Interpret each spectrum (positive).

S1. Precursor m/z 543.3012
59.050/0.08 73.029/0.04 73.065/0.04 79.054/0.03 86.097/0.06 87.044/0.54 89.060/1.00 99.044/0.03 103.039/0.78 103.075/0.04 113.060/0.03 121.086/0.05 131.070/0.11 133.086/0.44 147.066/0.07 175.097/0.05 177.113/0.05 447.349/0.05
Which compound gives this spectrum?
The ion is C24H47O13+. RT 177 s.
Peak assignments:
- 59.050 = C3H7O+
- 73.029 = C3H5O2+
- 73.065 = C4H9O+
- 87.044 = C4H7O2+
- 89.060 = C4H9O2+
- 103.039 = C4H7O3+
- 103.075 = C5H11O2+
- 121.086 = C5H13O3+
- 131.070 = C6H11O3+
- 147.066 = C6H11O4+
- 175.097 = C8H15O4+
Possible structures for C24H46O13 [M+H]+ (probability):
- CC(C)(C)OC(=O)COCCOCCOCCOCCOCCOCCOCCOCCOCC(=O)O 14%
- not listed 86%

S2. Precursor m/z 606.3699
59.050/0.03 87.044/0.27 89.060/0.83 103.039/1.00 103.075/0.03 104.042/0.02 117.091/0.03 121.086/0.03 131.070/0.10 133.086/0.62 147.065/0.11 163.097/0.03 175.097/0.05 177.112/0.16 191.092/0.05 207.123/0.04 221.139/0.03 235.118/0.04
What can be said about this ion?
Likely formula C26H52O14 ([M+NH4]+, ion C26H56NO14+). RT 178 s.
Peak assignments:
- 87.044 = C4H7O2+
- 89.060 = C4H9O2+
- 103.039 = C4H7O3+
- 131.070 = C6H11O3+
- 147.065 = C6H11O4+
- 175.097 = C8H15O4+
- 191.092 = C8H15O5+
- 207.123 = C9H19O5+
- 235.118 = C10H19O6+
Possible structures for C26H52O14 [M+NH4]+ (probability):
- CCOC(=O)COCCOCCOCCOCCOCCOCCOCCOCCOCCOCCOCCO (in silico) 11%
- COC(=O)CCOCCOCCOCCOCCOCCOCCOCCOCCOCCOCCOCCO 6%
- not listed 83%

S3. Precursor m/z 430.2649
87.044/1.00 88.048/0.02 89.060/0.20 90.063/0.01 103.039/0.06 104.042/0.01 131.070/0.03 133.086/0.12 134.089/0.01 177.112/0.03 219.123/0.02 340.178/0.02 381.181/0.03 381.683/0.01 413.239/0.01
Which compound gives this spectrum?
Likely formula C18H36O10 ([M+NH4]+, ion C18H40NO10+). RT 179 s.
Peak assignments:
- 87.044 = C4H7O2+
- 89.060 = C4H9O2+
- 103.039 = C4H7O3+
Possible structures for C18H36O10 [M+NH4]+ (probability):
- CC(=O)OCCOCCOCCOCCOCCOCCOCCOCCO (in silico) 19%
- OCCOCCOCCOC=COCCOCCOCCOCCOCCO 4%
- not listed 77%

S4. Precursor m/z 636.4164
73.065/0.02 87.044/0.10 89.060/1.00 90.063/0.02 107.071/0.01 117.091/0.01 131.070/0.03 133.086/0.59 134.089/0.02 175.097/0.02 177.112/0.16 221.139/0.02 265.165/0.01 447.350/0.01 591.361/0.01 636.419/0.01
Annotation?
Likely formula C28H58O14 ([M+NH4]+, ion C28H62NO14+). RT 181 s.
Peak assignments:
- 87.044 = C4H7O2+
- 89.060 = C4H9O2+
- 636.419 = C28H62NO14+ precursor
Possible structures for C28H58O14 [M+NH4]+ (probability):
- CCOCCOCCOCCOCCOCCOCCOCCOCCOCCOCCOCCOCCOCCO 19%
- OCCOCCOCCOCCOCCOCCOCCCCOCCOCCOCCOCCOCCOCCO (in silico) 13%
- not listed 68%

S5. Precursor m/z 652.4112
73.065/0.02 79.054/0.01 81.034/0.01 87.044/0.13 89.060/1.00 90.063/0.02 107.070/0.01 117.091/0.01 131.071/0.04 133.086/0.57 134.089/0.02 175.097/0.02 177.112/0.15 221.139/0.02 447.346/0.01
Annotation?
Formula C28H58O15, ion [M+NH4]+. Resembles HO-PEG14-OH (OCCOCCOCCOCCOCCOCCOCCOCCOCCOCCOCCOCCOCCOCCO) but not peak for peak; possibly an isomer. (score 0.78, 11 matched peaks). RT 181 s.
Peak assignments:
- 73.065 = C4H9O+
- 87.044 = C4H7O2+
- 89.060 = C4H9O2+
- 117.091 = C6H13O2+
- 131.071 = C6H11O3+
- 175.097 = C8H15O4+
- 221.139 = C10H21O5+

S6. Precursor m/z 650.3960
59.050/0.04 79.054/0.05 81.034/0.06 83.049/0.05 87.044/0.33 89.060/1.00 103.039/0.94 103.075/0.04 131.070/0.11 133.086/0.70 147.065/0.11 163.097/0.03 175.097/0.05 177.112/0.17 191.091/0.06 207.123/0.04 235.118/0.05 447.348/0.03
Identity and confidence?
Likely formula C28H56O15 ([M+NH4]+, ion C28H60NO15+). RT 182 s.
Peak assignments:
- 79.054 = C6H7+
- 81.034 = C5H5O+
- 83.049 = C5H7O+
- 87.044 = C4H7O2+
- 89.060 = C4H9O2+
- 103.039 = C4H7O3+
- 131.070 = C6H11O3+
- 147.065 = C6H11O4+
- 175.097 = C8H15O4+
- 191.091 = C8H15O5+
- 207.123 = C9H19O5+
- 235.118 = C10H19O6+
Possible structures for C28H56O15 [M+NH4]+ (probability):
- CCOC(=O)COCCOCCOCCOCCOCCOCCOCCOCCOCCOCCOCCOCCO (in silico) 6%
- COC(=O)CCOCCOCCOCCOCCOCCOCCOCCOCCOCCOCCOCCOCCO 4%
- not listed 90%

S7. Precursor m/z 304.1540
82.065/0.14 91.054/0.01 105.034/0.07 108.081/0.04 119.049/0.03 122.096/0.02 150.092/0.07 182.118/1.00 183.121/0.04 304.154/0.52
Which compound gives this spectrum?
Level 2: Cocaine | C17H21NO4 | [M+H]+ | COC(=O)C1C(OC(=O)c2ccccc2)CC2CCC1N2C. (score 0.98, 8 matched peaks). RT 186 s.
Peak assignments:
- 82.065 = C5H8N+
- 91.054 = C7H7+
- 105.034 = C7H5O+ benzoyl
- 108.081 = C7H10N+
- 119.049 = C8H7O+
- 122.096 = C8H12N+
- 150.092 = C9H12NO+
- 182.118 = C10H16NO2+ from *C1CC2CCC(C1C(=O)OC)N2C
- 304.154 = C17H22NO4+ precursor

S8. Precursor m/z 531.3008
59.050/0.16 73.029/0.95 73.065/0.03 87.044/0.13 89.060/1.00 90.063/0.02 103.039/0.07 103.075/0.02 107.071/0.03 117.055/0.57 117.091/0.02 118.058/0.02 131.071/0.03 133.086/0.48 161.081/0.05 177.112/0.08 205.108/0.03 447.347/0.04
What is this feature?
Likely formula C23H46O13 ([M+H]+, ion C23H47O13+). RT 189 s.
Peak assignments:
- 59.050 = C3H7O+
- 73.029 = C3H5O2+
- 87.044 = C4H7O2+
- 89.060 = C4H9O2+
- 103.039 = C4H7O3+
- 117.055 = C5H9O3+
- 161.081 = C7H13O4+
Possible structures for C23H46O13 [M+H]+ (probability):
- COC(=O)COCCOCCOCCOCCOCCOCCOCCOCCOCCOCCO 30%
- O=C(O)CCOCCOCCOCCOCCOCCOCCOCCOCCOCCOCCO 27%
- not listed 43%

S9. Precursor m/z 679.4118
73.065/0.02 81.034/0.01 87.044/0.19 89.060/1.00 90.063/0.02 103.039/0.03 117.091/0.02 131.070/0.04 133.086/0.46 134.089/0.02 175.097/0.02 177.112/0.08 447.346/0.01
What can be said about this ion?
The ion is C30H63O16+. Class: Organooxygen compounds. RT 190 s.
Peak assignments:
- 87.044 = C4H7O2+
- 89.060 = C4H9O2+

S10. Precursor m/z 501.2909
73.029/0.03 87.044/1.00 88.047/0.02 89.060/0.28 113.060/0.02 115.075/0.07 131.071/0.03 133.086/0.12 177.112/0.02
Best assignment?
The ion is C22H45O12+. RT 191 s.
Peak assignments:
- 87.044 = C4H7O2+
- 89.060 = C4H9O2+
- 115.075 = C6H11O2+

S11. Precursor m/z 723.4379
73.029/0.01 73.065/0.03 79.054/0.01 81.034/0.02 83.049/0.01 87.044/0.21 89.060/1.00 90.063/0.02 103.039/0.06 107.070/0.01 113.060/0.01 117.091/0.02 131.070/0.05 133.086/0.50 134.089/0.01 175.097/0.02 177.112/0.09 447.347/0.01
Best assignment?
[M+H]+ of C32H66O17: HO-PEG16-OH, OCCOCCOCCOCCOCCOCCOCCOCCOCCOCCOCCOCCOCCOCCOCCOCCO, or an isomer much like it. RT 193 s.
Peak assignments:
- 87.044 = C4H7O2+
- 89.060 = C4H9O2+
- 103.039 = C4H7O3+
- 131.070 = C6H11O3+
Possible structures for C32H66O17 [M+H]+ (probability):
- HO-PEG16-OH, OCCOCCOCCOCCOCCOCCOCCOCCOCCOCCOCCOCCOCCOCCOCCOCCO 47%
- not listed 53%

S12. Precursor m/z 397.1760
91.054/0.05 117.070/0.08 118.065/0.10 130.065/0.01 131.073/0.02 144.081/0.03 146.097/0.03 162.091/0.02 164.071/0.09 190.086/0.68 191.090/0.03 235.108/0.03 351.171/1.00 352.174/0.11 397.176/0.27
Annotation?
Neutral formula C22H24N2O5 ([M+H]+); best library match Benazeprilat, SMILES O=C(O)CN1C(=O)C(NC(CCc2ccccc2)C(=O)O)CCc2ccccc21. Regioisomers cannot be ruled out by MS2. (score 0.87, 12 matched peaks). RT 193 s.
Peak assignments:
- 91.054 = C7H7+ benzyl/tropylium
- 117.070 = C9H9+
- 118.065 = C8H8N+
- 130.065 = C9H8N+
- 144.081 = C10H10N+
- 146.097 = C10H12N+
- 162.091 = C10H12NO+
- 164.071 = C9H10NO2+
- 190.086 = C11H12NO2+
- 235.108 = C12H15N2O3+ from *NC1CCc2ccccc2N(CC(=O)O)C1=O
- 351.171 = C21H23N2O3+ (loss of CH2O2)
- 397.176 = C22H25N2O5+ precursor

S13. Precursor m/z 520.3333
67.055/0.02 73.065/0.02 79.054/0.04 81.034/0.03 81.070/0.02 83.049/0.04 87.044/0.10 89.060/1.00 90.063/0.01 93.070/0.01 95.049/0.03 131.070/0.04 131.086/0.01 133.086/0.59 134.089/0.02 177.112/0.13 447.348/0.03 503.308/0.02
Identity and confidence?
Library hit: undecaethylene glycol; C22H46O12; [M+NH4]+; OCCOCCOCCOCCOCCOCCOCCOCCOCCOCCOCCO. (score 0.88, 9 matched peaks). RT 200 s.
Peak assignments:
- 73.065 = C4H9O+
- 87.044 = C4H7O2+
- 89.060 = C4H9O2+ from *CCOCCO
- 131.070 = C6H11O3+
- 503.308 = C22H47O12+ (loss of NH3)

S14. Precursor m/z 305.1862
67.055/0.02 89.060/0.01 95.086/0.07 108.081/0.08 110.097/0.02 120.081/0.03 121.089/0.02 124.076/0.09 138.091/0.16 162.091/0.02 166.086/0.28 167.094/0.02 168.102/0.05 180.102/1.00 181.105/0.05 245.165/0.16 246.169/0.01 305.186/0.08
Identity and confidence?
The ion is C17H25N2O3+. RT 202 s.
Peak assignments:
- 95.086 = C7H11+
- 108.081 = C7H10N+
- 124.076 = C7H10NO+
- 138.091 = C8H12NO+
- 166.086 = C9H12NO2+
- 168.102 = C9H14NO2+
- 180.102 = C10H14NO2+
- 245.165 = C15H21N2O+ (loss of C2H4O2)
- 305.186 = C17H25N2O3+ precursor

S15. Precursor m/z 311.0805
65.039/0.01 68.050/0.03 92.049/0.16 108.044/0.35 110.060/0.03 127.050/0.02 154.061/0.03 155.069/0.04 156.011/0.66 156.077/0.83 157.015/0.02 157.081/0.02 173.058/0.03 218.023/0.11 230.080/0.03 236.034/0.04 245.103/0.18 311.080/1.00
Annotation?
Sulfadimethoxine, C12H14N4O4S, [M+H]+, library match (level 2). SMILES COc1cc(NS(=O)(=O)c2ccc(N)cc2)nc(OC)n1 The isomer Sulfadoxine (COc1ncnc(NS(=O)(=O)c2ccc(N)cc2)c1OC) fits about as well. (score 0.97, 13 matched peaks). RT 218 s.
Peak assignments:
- 65.039 = C5H5+
- 92.049 = C6H6N+
- 108.044 = C6H6NO+
- 110.060 = C6H8NO+
- 127.050 = C5H7N2O2+
- 154.061 = C6H8N3O2+
- 156.011 = C6H6NO2S+
- 156.077 = C6H10N3O2+
- 218.023 = C6H8N3O4S+ (loss of C6H7N)
- 245.103 = C12H13N4O2+ (loss of H2O2S)
- 311.080 = C12H15N4O4S+ precursor

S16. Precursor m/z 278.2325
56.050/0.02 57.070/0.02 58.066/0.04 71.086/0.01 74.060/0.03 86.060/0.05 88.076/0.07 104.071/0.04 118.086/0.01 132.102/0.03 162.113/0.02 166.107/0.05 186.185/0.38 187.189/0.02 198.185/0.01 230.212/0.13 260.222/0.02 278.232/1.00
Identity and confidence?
The ion is C14H32NO4+. Class: Organonitrogen compounds. RT 219 s.
Peak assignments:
- 56.050 = C3H6N+
- 57.070 = C4H9+
- 58.066 = C3H8N+
- 74.060 = C3H8NO+
- 86.060 = C4H8NO+
- 88.076 = C4H10NO+
- 104.071 = C4H10NO2+
- 132.102 = C6H14NO2+
- 162.113 = C7H16NO3+
- 166.107 = C6H16NO4+
- 186.185 = C11H24NO+ (loss of C3H8O3)
- 230.212 = C13H28NO2+ (loss of CH4O2)
- 260.222 = C14H30NO3+ (loss of H2O)
- 278.232 = C14H32NO4+ precursor

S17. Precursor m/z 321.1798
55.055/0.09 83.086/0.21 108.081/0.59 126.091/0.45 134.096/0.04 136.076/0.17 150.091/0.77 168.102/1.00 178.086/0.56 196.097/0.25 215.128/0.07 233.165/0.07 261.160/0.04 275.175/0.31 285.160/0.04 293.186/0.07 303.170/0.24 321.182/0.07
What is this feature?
Likely formula C17H24N2O4 ([M+H]+, ion C17H25N2O4+). RT 219 s.
Peak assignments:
- 55.055 = C4H7+
- 83.086 = C6H11+
- 108.081 = C7H10N+
- 126.091 = C7H12NO+
- 136.076 = C8H10NO+
- 150.091 = C9H12NO+
- 168.102 = C9H14NO2+
- 178.086 = C10H12NO2+
- 196.097 = C10H14NO3+
- 215.128 = C11H19O4+
- 233.165 = C14H21N2O+ (loss of C3H4O3)
- 261.160 = C15H21N2O2+ (loss of C2H4O2)
- 275.175 = C16H23N2O2+ (loss of CH2O2)
- 293.186 = C16H25N2O3+ (loss of CO)
- 303.170 = C17H23N2O3+ (loss of H2O)
- 321.182 = C17H25N2O4+ precursor

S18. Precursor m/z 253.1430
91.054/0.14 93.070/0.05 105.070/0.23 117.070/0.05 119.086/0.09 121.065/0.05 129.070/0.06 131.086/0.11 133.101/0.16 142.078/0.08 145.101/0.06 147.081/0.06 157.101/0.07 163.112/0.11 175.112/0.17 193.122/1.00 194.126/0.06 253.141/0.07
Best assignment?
Likely formula C14H20O4 ([M+H]+, ion C14H21O4+). RT 222 s.
Peak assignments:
- 91.054 = C7H7+
- 93.070 = C7H9+
- 105.070 = C8H9+
- 117.070 = C9H9+
- 119.086 = C9H11+
- 121.065 = C8H9O+
- 129.070 = C10H9+
- 131.086 = C10H11+
- 145.101 = C11H13+
- 147.081 = C10H11O+
- 157.101 = C12H13+ (loss of C2H8O4)
- 163.112 = C11H15O+ (loss of C3H6O3)
- 175.112 = C12H15O+ (loss of C2H6O3)
- 193.122 = C12H17O2+ (loss of C2H4O2)
- 253.141 = C14H21O4+ precursor
Possible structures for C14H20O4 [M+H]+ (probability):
- CC(=O)OCCC12CCCCC13C=COC(C2)O3 31%
- CC(=O)OC1C=C2CCC3(CC2CC1)OCCO3 5%
- (1-acetyl-7-oxo-3-bicyclo[3.3.1]nonanyl)methyl acetate, CC(=O)OCC1CC2CC(=O)CC(C(C)=O)(C1)C2 3%
- not listed 61%

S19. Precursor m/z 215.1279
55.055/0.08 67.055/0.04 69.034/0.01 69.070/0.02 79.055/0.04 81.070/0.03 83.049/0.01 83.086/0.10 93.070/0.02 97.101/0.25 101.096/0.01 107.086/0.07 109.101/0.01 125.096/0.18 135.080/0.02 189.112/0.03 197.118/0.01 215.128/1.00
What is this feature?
The ion is C11H19O4+. RT 226 s.
Peak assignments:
- 55.055 = C4H7+
- 67.055 = C5H7+
- 69.034 = C4H5O+
- 69.070 = C5H9+
- 79.055 = C6H7+
- 81.070 = C6H9+
- 83.049 = C5H7O+
- 83.086 = C6H11+
- 93.070 = C7H9+
- 97.101 = C7H13+
- 107.086 = C8H11+
- 125.096 = C8H13O+ (loss of C3H6O3)
- 135.080 = C9H11O+ (loss of C2H8O3)
- 189.112 = C9H17O4+ (loss of C2H2)
- 215.128 = C11H19O4+ precursor

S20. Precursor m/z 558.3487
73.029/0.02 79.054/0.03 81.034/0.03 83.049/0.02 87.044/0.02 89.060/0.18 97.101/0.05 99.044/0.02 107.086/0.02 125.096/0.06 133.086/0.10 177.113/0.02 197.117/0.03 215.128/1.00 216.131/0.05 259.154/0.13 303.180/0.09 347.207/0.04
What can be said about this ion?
Likely formula C25H48O12 ([M+NH4]+, ion C25H52NO12+). RT 241 s.
Peak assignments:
- 89.060 = C4H9O2+
- 97.101 = C7H13+
- 125.096 = C8H13O+
- 215.128 = C11H19O4+
- 259.154 = C13H23O5+
- 303.180 = C15H27O6+
Possible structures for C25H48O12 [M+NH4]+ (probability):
- O=C(O)CCCCCCCC(=O)OCCOCCOCCOCCOCCOCCOCCOCCO (in silico) 13%
- O=C(CCCCCCCC(=O)OCCOCCOCCOCCO)OCCOCCOCCOCCO (in silico) 9%
- not listed 78%

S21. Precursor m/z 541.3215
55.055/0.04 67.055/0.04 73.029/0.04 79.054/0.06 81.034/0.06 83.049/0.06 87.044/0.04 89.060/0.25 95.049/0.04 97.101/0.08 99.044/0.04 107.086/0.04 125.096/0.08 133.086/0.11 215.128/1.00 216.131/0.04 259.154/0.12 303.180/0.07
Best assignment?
Likely formula C25H48O12 ([M+H]+, ion C25H49O12+). RT 241 s.
Peak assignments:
- 67.055 = C5H7+
- 79.054 = C6H7+
- 81.034 = C5H5O+
- 83.049 = C5H7O+
- 89.060 = C4H9O2+
- 97.101 = C7H13+
- 125.096 = C8H13O+
- 215.128 = C11H19O4+
- 259.154 = C13H23O5+
- 303.180 = C15H27O6+
Possible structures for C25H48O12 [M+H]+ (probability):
- O=C(CCCCCCCC(=O)OCCOCCOCCOCCO)OCCOCCOCCOCCO (in silico) 9%
- O=C(O)CCCCCCCC(=O)OCCOCCOCCOCCOCCOCCOCCOCCO (in silico) 7%
- not listed 84%

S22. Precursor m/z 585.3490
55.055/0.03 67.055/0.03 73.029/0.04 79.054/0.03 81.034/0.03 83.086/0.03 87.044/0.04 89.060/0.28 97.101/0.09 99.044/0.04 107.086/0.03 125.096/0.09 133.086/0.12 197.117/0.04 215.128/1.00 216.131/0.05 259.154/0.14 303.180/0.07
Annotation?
The ion is C27H53O13+. RT 242 s.
Peak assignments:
- 89.060 = C4H9O2+
- 97.101 = C7H13+
- 99.044 = C5H7O2+
- 125.096 = C8H13O+
- 215.128 = C11H19O4+
- 259.154 = C13H23O5+
- 303.180 = C15H27O6+

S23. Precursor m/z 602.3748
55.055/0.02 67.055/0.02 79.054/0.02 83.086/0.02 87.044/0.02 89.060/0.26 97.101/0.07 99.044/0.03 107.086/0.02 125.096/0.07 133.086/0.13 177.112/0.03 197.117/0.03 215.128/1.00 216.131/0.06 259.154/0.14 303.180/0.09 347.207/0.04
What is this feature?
Likely formula C27H52O13 ([M+NH4]+, ion C27H56NO13+). RT 243 s.
Peak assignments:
- 89.060 = C4H9O2+
- 97.101 = C7H13+
- 125.096 = C8H13O+
- 215.128 = C11H19O4+
- 259.154 = C13H23O5+
- 303.180 = C15H27O6+
Possible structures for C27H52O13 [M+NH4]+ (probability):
- O=C(O)CCCCCCCC(=O)OCCOCCOCCOCCOCCOCCOCCOCCOCCO (in silico) 15%
- O=C(CCCCCCCC(=O)OCCOCCOCCOCCOCCO)OCCOCCOCCOCCO (in silico) 7%
- not listed 78%

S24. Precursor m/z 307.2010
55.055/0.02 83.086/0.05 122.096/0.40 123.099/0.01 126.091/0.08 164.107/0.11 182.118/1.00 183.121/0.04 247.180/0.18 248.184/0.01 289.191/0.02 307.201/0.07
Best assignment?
Ion formula probably C17H27N2O3+. RT 245 s.
Peak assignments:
- 83.086 = C6H11+
- 122.096 = C8H12N+
- 126.091 = C7H12NO+
- 164.107 = C10H14NO+
- 182.118 = C10H16NO2+
- 247.180 = C15H23N2O+ (loss of C2H4O2)
- 307.201 = C17H27N2O3+ precursor

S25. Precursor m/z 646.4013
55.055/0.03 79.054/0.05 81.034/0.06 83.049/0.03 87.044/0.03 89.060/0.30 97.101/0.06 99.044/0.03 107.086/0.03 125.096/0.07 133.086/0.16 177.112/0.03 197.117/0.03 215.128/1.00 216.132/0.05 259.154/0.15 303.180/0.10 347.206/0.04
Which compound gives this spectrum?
Likely formula C29H56O14 ([M+NH4]+, ion C29H60NO14+). RT 246 s.
Peak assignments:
- 79.054 = C6H7+
- 81.034 = C5H5O+
- 89.060 = C4H9O2+
- 97.101 = C7H13+
- 125.096 = C8H13O+
- 215.128 = C11H19O4+
- 259.154 = C13H23O5+
- 303.180 = C15H27O6+
Possible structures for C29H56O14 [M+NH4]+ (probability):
- O=C(O)CCCCCCCC(=O)OCCOCCOCCOCCOCCOCCOCCOCCOCCOCCO (in silico) 16%
- not listed 84%

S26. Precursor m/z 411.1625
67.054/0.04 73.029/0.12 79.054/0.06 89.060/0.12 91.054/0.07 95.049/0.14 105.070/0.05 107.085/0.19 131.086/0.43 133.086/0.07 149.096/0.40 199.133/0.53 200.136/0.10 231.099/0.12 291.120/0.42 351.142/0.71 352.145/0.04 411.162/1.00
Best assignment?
Likely formula C18H28O9 ([M+Na]+, ion C18H28NaO9+). RT 247 s.
Peak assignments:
- 67.054 = C5H7+
- 73.029 = C3H5O2+
- 79.054 = C6H7+
- 89.060 = C4H9O2+
- 91.054 = C7H7+
- 95.049 = C6H7O+
- 105.070 = C8H9+
- 107.085 = C8H11+
- 131.086 = C10H11+
- 149.096 = C10H13O+
- 199.133 = C11H19O3+
- 231.099 = C12H16NaO3+
- 291.120 = C14H20NaO5+
- 351.142 = C16H24NaO7+ (loss of C2H4O2)
- 411.162 = C18H28NaO9+ precursor
Possible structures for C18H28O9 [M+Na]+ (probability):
- CC(=O)OCC(OC(C)=O)C1(C)CCC(C(C)(COC(C)=O)OC(C)=O)O1 9%
- CC(=O)OCC(C)C(OC(C)=O)C1OC(OC(C)=O)CC(OC(C)=O)C1C 3%
- not listed 88%

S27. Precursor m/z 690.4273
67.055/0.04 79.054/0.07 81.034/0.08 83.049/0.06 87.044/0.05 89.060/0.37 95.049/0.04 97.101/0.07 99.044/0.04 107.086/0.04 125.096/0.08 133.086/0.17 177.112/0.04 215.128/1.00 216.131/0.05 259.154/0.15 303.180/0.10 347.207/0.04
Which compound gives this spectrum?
Likely formula C31H60O15 ([M+NH4]+, ion C31H64NO15+). RT 248 s.
Peak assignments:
- 79.054 = C6H7+
- 81.034 = C5H5O+
- 83.049 = C5H7O+
- 87.044 = C4H7O2+
- 89.060 = C4H9O2+
- 97.101 = C7H13+
- 107.086 = C8H11+
- 125.096 = C8H13O+
- 215.128 = C11H19O4+
- 259.154 = C13H23O5+
- 303.180 = C15H27O6+
Possible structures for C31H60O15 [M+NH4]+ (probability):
- O=C(O)CCCCCCCC(=O)OCCOCCOCCOCCOCCOCCOCCOCCOCCOCCOCCO (in silico) 20%
- not listed 80%

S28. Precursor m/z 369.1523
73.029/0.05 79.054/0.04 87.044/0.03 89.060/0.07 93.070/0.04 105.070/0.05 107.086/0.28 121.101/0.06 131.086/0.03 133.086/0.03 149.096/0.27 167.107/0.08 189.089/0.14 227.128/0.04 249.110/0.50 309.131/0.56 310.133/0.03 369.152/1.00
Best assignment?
Likely formula C16H26O8 ([M+Na]+, ion C16H26NaO8+). RT 253 s.
Peak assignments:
- 73.029 = C3H5O2+
- 79.054 = C6H7+
- 87.044 = C4H7O2+
- 89.060 = C4H9O2+
- 93.070 = C7H9+
- 105.070 = C8H9+
- 107.086 = C8H11+
- 121.101 = C9H13+
- 131.086 = C10H11+
- 149.096 = C10H13O+
- 167.107 = C10H15O2+
- 189.089 = C10H14NaO2+
- 227.128 = C12H19O4+
- 249.110 = C12H18NaO4+
- 309.131 = C14H22NaO6+ (loss of C2H4O2)
- 369.152 = C16H26NaO8+ precursor

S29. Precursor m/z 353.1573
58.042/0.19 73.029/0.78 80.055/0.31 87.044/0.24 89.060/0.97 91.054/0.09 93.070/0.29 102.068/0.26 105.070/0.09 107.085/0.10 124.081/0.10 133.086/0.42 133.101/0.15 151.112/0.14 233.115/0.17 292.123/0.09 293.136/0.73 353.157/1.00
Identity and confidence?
Likely formula C16H26O7 ([M+Na]+, ion C16H26NaO7+). RT 255 s.
Peak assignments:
- 73.029 = C3H5O2+
- 87.044 = C4H7O2+
- 89.060 = C4H9O2+
- 91.054 = C7H7+
- 93.070 = C7H9+
- 105.070 = C8H9+
- 107.085 = C8H11+
- 151.112 = C10H15O+
- 233.115 = C12H18NaO3+
- 293.136 = C14H22NaO5+ (loss of C2H4O2)
- 353.157 = C16H26NaO7+ precursor

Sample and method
Organism: Homo sapiens
Instrument: Q Exactive
Preparation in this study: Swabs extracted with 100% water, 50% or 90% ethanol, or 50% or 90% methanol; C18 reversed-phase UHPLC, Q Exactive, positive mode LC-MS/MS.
Extract: 100% water
Swab type: S1
Method: C18 RP-UHPLC Q Exactive positive
Material: feces
Dataset: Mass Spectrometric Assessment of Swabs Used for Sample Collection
